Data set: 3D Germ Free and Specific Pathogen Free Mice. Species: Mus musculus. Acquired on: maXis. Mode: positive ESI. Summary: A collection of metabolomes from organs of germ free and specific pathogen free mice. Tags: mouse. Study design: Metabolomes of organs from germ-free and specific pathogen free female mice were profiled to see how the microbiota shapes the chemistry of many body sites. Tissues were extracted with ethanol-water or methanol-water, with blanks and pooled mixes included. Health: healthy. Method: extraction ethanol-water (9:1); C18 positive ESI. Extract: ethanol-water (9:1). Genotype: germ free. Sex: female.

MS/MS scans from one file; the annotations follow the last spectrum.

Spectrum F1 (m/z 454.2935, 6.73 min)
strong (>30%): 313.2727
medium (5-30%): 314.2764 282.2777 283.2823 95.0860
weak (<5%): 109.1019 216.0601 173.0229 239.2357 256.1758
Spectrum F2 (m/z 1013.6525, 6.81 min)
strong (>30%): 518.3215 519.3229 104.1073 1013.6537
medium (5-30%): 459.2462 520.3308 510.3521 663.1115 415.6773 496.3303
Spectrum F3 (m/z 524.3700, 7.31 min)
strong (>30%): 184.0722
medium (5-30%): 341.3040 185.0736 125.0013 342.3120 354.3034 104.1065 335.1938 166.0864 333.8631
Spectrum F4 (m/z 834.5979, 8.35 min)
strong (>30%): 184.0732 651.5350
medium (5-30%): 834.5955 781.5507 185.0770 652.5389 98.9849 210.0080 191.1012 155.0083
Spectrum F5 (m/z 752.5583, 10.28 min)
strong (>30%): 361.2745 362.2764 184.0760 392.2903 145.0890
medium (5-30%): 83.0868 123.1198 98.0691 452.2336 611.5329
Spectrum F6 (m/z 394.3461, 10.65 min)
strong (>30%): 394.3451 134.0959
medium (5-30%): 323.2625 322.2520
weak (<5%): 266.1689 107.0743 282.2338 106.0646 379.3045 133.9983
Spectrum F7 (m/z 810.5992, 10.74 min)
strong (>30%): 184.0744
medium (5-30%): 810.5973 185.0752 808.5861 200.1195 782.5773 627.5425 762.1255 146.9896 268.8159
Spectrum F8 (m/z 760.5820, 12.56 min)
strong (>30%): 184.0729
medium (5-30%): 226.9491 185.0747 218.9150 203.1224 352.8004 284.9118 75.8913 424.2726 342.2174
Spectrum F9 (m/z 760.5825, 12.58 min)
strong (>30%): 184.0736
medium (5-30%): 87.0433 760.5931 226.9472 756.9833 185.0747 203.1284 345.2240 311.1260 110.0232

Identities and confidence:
F1 (454.2935): lysophosphatidylethanolamine; LPE 16:0; C21H44NO7P; [M+H]+.
Peak formulas, by exact mass: m/z 95.0860 C7H11+; m/z 109.1019 C8H13+; m/z 239.2357 C16H31O+; m/z 282.2777 C18H36NO+; m/z 313.2727 C19H37O3+
F2 (1013.6525): Composition C48H100N2NaO14P2+; not identified further. Another ion of the same compound would help confirm this.
Peak formulas, by exact mass: m/z 104.1073 C5H14NO+; m/z 1013.6537 precursor
F3 (524.3700): LPC 18:0, C26H54NO7P, [M+H]+; lysophosphatidylcholine by its class-specific fragments.
Peak formulas, by exact mass: m/z 104.1065 C5H14NO+; m/z 166.0864 C9H12NO2+; m/z 341.3040 C21H41O3+
F4 (834.5979): phosphatidylcholine; PC 40:6; C48H84NO8P; [M+H]+.
Peak formulas, by exact mass: m/z 98.9849 H4O4P+; m/z 781.5507 C48H78O6P+ (loss of 2 H2O + NH3); m/z 834.5955 precursor
F5 (752.5583): Composition C43H79NO7P+; not identified further. Class: Glycerophospholipids.
Peak formulas, by exact mass: m/z 361.2745 C23H37O3+; m/z 392.2903 C20H43NO4P+; m/z 452.2336 C24H37O6P+•
F6 (394.3461): Ion C28H44N+, likely [M+H]+ of C28H43N; structure open. Class: Benzene and substituted derivatives.
Peak formulas, by exact mass: m/z 106.0646 C7H8N+; m/z 134.0959 C9H12N+; m/z 322.2520 C23H32N+ (loss of C5H12); m/z 323.2625 C23H33N+•; m/z 394.3451 precursor
Structure candidates for C28H43N [M+H]+, most likely first: DODPA, CC(C)(C)CC(C)(C)c1ccc(Nc2ccc(C(C)(C)CC(C)(C)C)cc2)cc1, p=30%; CCC(C)CC(C)(C)c1ccc(Nc2ccc(C(C)(C)CC(C)(C)C)cc2)cc1, p=5%; none of these, p=65%
F7 (810.5992): phosphatidylcholine; PC 38:4; C46H84NO8P; [M+H]+.
Peak formulas, by exact mass: m/z 782.5773 C45H83O8P+•; m/z 810.5973 precursor
F8 (760.5820): PC 34:1, C42H82NO8P, [M+H]+; phosphatidylcholine by its class-specific fragments.
Peak formulas, by exact mass: m/z 342.2174 C18H33NO3P+
F9 (760.5825): Fragments are those of a phosphatidylcholine. Mass fits PC 34:1, C42H82NO8P, as [M+H]+.
Peak formulas, by exact mass: m/z 87.0433 C4H7O2+; m/z 110.0232 C5H4NO2+; m/z 203.1284 C10H19O4+; m/z 760.5931 precursor
